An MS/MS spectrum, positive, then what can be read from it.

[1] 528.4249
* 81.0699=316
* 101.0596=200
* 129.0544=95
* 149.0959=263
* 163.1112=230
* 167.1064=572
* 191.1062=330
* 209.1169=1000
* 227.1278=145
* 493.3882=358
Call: Likely formula C30H54O6 ([M+NH4]+, ion C30H58NO6+). Retention time: 8.4 min.

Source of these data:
Study organism: Homo sapiens
Instrument: Q Exactive
Material: surface swab
Extract: ethanol
Setting: house
Data set: Homechem LCMS data
MassIVE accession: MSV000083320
